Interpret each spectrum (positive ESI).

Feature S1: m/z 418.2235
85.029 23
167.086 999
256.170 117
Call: The ion is C23H32NO6+. Estimated probability 0.99. Collision energy 25.
Annotated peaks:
- 256.170: C17H22NO+ (C6H10O5 lost)
- 167.086: C13H11+

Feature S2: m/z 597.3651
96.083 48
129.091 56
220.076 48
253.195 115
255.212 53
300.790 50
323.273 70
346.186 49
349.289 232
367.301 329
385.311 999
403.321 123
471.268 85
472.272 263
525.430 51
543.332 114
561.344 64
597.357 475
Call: The ion is C32H53O10+. Estimated probability 0.95. Collision energy 25.
Annotated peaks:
- 597.357: C32H53O10+ (precursor)
- 561.344: C32H49O8+ (2 H2O lost)
- 543.332: C32H47O7+ (3 H2O lost)
- 403.321: C26H43O3+ (C6H10O7 lost)
- 385.311: C26H41O2+
- 367.301: C26H39O+
- 323.273: C24H35+
- 255.212: C19H27+
- 253.195: C19H25+
- 129.091: C7H13O2+

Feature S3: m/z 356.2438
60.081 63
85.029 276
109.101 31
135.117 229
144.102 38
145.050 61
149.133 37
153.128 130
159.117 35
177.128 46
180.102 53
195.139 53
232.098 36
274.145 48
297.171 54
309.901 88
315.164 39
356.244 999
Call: Lipid: CAR 12:2;O (C19H33NO5, [M+H]+). Only the carbons, unsaturation and extra oxygens of the chain are known. Collision energy 25.
Annotated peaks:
- 356.244: C19H34NO5+ (precursor)
- 297.171: C16H25O5+ (C3H9N lost)
- 195.139: C12H19O2+ (C7H15NO3 lost)
- 180.102: C10H14NO2+ (C9H20O3 lost)
- 177.128: C12H17O+ (C7H17NO4 lost)
- 159.117: C12H15+ (C7H19NO5 lost)
- 153.128: C10H17O+
- 149.133: C11H17+
- 145.050: C6H9O4+
- 144.102: C7H14NO2+
- 135.117: C10H15+
- 109.101: C8H13+
- 85.029: C4H5O2+
- 60.081: C3H10N+

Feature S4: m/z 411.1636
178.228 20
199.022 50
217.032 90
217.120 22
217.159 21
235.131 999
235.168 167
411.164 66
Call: Ion C18H28NaO9+, likely [M+Na]+ of C18H28O9; structure open. Estimated probability 0.98. Collision energy 25.
Annotated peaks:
- 411.164: C18H28NaO9+ (precursor)
- 235.168: C13H24NaO2+ (C5H4O7 lost)
- 235.131: C12H20NaO3+ (C6H8O6 lost)
- 217.032: C6H10NaO7+ (C12H18O2 lost)
- 199.022: C6H8NaO6+

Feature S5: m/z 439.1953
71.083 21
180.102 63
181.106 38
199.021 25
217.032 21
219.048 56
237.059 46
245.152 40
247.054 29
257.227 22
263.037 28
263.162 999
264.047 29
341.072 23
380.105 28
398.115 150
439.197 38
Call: Ion C20H32NaO9+, likely [M+Na]+ of C20H32O9; structure open. Estimated probability 0.91. Collision energy 25.
Annotated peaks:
- 439.197: C20H32NaO9+ (precursor)
- 263.162: C14H24NaO3+ (C6H8O6 lost)
- 237.059: C6H14NaO8+
- 219.048: C6H12NaO7+

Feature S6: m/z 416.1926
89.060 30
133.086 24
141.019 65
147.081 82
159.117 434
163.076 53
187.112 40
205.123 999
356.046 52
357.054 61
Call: Ion C19H30NO9+, likely [M+NH4]+ of C19H26O9; structure open. Estimated probability 0.97. Collision energy 25.
Annotated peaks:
- 205.123: C13H17O2+
- 163.076: C10H11O2+
- 159.117: C12H15+
- 147.081: C10H11O+
- 141.019: C6H5O4+

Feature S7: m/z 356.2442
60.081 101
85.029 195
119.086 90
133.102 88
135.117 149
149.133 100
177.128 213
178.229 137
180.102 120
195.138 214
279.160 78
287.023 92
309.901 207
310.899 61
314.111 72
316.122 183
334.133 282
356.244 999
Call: [M+H]+ of CAR 12:2;O, C19H33NO5 (rule-based lipid annotation). The places of the oxygens and of any double bond are not determined. Collision energy 25.
Annotated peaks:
- 356.244: C19H34NO5+ (precursor)
- 279.160: C16H23O4+ (C3H11NO lost)
- 195.138: C12H19O2+ (C7H15NO3 lost)
- 180.102: C10H14NO2+ (C9H20O3 lost)
- 177.128: C12H17O+ (C7H17NO4 lost)
- 149.133: C11H17+
- 135.117: C10H15+
- 133.102: C10H13+
- 119.086: C9H11+
- 85.029: C4H5O2+
- 60.081: C3H10N+

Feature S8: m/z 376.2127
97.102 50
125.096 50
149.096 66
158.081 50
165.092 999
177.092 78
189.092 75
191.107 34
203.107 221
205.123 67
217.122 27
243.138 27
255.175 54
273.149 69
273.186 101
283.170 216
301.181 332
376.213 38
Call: The ion is C21H30NO5+. Estimated probability 0.96. Collision energy 25.
Annotated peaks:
- 376.213: C21H30NO5+ (precursor)
- 301.181: C19H25O3+ (C2H5NO2 lost)
- 283.170: C19H23O2+ (C2H7NO3 lost)
- 273.186: C18H25O2+ (C3H5NO3 lost)
- 273.149: C17H21O3+ (C4H9NO2 lost)
- 255.175: C18H23O+ (C3H7NO4 lost)
- 205.123: C13H17O2+ (C8H13NO3 lost)
- 203.107: C13H15O2+ (C8H15NO3 lost)
- 189.092: C12H13O2+ (C9H17NO3 lost)
- 177.092: C11H13O2+ (C10H17NO3 lost)
- 165.092: C10H13O2+
- 158.081: C7H12NO3+
- 149.096: C10H13O+
- 125.096: C8H13O+
- 97.102: C7H13+

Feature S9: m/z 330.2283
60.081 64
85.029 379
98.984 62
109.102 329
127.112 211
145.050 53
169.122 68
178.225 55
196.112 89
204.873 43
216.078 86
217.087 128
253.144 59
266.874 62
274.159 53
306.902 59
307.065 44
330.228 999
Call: Fragments are those of a acylcarnitine. Mass fits CAR 10:1;O, C17H31NO5, as [M+H]+. Only the carbons, unsaturation and extra oxygens of the chain are known. Collision energy 25.
Annotated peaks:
- 330.228: C17H32NO5+ (precursor)
- 253.144: C14H21O4+ (C3H11NO lost)
- 169.122: C10H17O2+ (C7H15NO3 lost)
- 145.050: C6H9O4+ (C11H23NO lost)
- 127.112: C8H15O+
- 109.102: C8H13+
- 85.029: C4H5O2+
- 60.081: C3H10N+

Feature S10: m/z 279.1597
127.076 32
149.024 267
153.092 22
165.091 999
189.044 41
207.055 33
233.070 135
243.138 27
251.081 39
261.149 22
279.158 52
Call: Ion C16H23O4+, likely [M+H]+ of C16H22O4; structure open. Estimated probability 0.99. Collision energy 25.
Annotated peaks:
- 279.158: C16H23O4+ (precursor)
- 165.091: C10H13O2+ (C6H10O2 lost)
- 149.024: C8H5O3+ (C8H18O lost)

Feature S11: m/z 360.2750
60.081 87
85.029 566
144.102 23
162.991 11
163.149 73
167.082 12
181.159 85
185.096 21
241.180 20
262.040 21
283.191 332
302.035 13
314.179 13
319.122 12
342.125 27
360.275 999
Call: Level 3: CAR 12:0;O | C19H37NO5 | [M+H]+. The places of the oxygens and of any double bond are not determined. Collision energy 25.
Annotated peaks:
- 360.275: C19H38NO5+ (precursor)
- 283.191: C16H27O4+ (C3H11NO lost)
- 181.159: C12H21O+ (C7H17NO4 lost)
- 163.149: C12H19+ (C7H19NO5 lost)
- 144.102: C7H14NO2+
- 85.029: C4H5O2+
- 60.081: C3H10N+

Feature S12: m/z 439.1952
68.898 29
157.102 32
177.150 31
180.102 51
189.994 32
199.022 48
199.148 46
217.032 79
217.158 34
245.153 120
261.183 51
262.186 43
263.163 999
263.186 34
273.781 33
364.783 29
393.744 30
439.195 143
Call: Ion C20H32NaO9+, likely [M+Na]+ of C20H32O9; structure open. Estimated probability 0.92. Collision energy 25.
Annotated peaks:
- 439.195: C20H32NaO9+ (precursor)
- 263.163: C14H24NaO3+ (C6H8O6 lost)
- 261.183: C15H26NaO2+ (C5H6O7 lost)
- 217.032: C6H10NaO7+
- 199.148: C15H19+
- 199.022: C6H8NaO6+

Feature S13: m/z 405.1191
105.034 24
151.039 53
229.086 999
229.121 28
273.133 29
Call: Ion C20H21O9+, likely [M+H]+ of C20H20O9; structure open. Estimated probability 0.97. Collision energy 25.
Ranked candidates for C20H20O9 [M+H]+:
- COc1ccc(C(=O)c2ccccc2)c(OC2OC(C(=O)O)C(O)C(O)C2O)c1 (in silico) 0.20
- other 0.80
Annotated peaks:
- 229.086: C14H13O3+ (C6H8O6 lost)
- 151.039: C8H7O3+

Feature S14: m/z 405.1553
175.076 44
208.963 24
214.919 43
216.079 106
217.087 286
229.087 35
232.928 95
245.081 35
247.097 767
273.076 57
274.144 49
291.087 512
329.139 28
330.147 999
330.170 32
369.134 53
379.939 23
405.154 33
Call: The ion is C21H25O8+. Estimated probability 0.96. Collision energy 25.
Annotated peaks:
- 405.154: C21H25O8+ (precursor)
- 369.134: C21H21O6+ (2 H2O lost)
- 330.147: C19H22O5+•
- 291.087: C15H15O6+ (C6H10O2 lost)
- 273.076: C15H13O5+ (C6H12O3 lost)
- 247.097: C14H15O4+ (C7H10O4 lost)
- 217.087: C13H13O3+ (C8H12O5 lost)
- 216.079: C13H12O3+•
- 175.076: C11H11O2+

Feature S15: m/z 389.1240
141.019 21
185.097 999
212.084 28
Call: Ion formula probably C20H21O8+. Estimated probability 0.71. Collision energy 25.
Ranked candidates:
- Naproxen Glucuronide, COc1ccc2cc(C(C)C(=O)OC3OC(C(=O)O)C(O)C(O)C3O)ccc2c1 as [M+H-H2O]+ 0.26
- COc1ccc2cc(C(C)C(=O)OCC(O)C3OC(=O)C(O)=C3O)ccc2c1 as [M+H]+ 0.19
- other 0.55
Annotated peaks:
- 185.097: C13H13O+

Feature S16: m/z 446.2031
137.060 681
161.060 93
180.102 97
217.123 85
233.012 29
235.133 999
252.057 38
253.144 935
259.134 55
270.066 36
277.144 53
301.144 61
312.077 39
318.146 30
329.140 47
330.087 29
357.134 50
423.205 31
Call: Ion C20H32NO10+, likely [M+NH4]+ of C20H28O10; structure open. Estimated probability 0.95. Collision energy 25.
Annotated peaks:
- 357.134: C20H21O6+ (H11NO4 lost)
- 329.140: C19H21O5+ (CH11NO5 lost)
- 301.144: C18H21O4+ (C2H11NO6 lost)
- 277.144: C16H21O4+ (C4H11NO6 lost)
- 253.144: C14H21O4+ (C6H11NO6 lost)
- 235.133: C14H19O3+
- 217.123: C14H17O2+
- 180.102: C10H14NO2+
- 161.060: C10H9O2+
- 137.060: C8H9O2+

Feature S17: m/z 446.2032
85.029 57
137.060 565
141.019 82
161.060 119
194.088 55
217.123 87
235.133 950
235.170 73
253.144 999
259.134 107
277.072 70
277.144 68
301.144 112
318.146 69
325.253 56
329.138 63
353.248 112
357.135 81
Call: Ion C20H32NO10+, likely [M+NH4]+ of C20H28O10; structure open. Estimated probability 0.94. Collision energy 25.
Annotated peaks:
- 357.135: C20H21O6+ (H11NO4 lost)
- 301.144: C18H21O4+ (C2H11NO6 lost)
- 277.144: C16H21O4+ (C4H11NO6 lost)
- 253.144: C14H21O4+ (C6H11NO6 lost)
- 235.170: C15H23O2+
- 235.133: C14H19O3+
- 217.123: C14H17O2+
- 161.060: C10H9O2+
- 141.019: C6H5O4+
- 137.060: C8H9O2+
- 85.029: C4H5O2+

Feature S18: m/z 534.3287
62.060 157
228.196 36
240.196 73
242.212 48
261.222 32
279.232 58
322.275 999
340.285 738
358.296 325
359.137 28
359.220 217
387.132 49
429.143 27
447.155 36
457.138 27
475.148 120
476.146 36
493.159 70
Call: The ion is C26H48NO10+. Estimated probability 0.97. Collision energy 25.
Annotated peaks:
- 358.296: C20H40NO4+ (C6H8O6 lost)
- 340.285: C20H38NO3+ (C6H10O7 lost)
- 322.275: C20H36NO2+
- 279.232: C18H31O2+
- 242.212: C14H28NO2+
- 240.196: C14H26NO2+
- 62.060: C2H8NO+

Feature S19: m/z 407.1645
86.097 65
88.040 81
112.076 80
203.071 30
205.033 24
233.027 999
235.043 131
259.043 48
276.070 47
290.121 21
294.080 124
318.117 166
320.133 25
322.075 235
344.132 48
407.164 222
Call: Ion C20H27N2O5S+, likely [M+H]+ of C20H26N2O5S; structure open. Class: Carboxylic acids and derivatives. Estimated probability 0.96. Collision energy 25.
Annotated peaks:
- 407.164: C20H27N2O5S+ (precursor)
- 344.132: C19H22NO3S+ (CH5NO2 lost)
- 322.075: C15H16NO5S+ (C5H11N lost)
- 318.117: C17H20NO3S+ (C3H7NO2 lost)
- 294.080: C14H16NO4S+ (C6H11NO lost)
- 276.070: C14H14NO3S+ (C6H13NO2 lost)
- 259.043: C14H11O3S+ (C6H16N2O2 lost)
- 235.043: C12H11O3S+ (C8H16N2O2 lost)
- 233.027: C12H9O3S+ (C8H18N2O2 lost)
- 112.076: C6H10NO+
- 88.040: C3H6NO2+
- 86.097: C5H12N+

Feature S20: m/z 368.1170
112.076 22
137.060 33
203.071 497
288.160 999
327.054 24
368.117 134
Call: Ion C17H22NO6S+, likely [M+H]+ of C17H21NO6S; structure open. Estimated probability 0.99. Collision energy 25.
Ranked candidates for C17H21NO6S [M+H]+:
- COc1cc(C=CC=CC(=O)N2CCCCC2)ccc1OS(=O)(=O)O (in silico) 0.21
- other 0.79
Annotated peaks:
- 368.117: C17H22NO6S+ (precursor)
- 288.160: C17H22NO3+ (SO3 lost)
- 203.071: C12H11O3+ (C5H11NO3S lost)

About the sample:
Organism listed for the study: Homo sapiens
Data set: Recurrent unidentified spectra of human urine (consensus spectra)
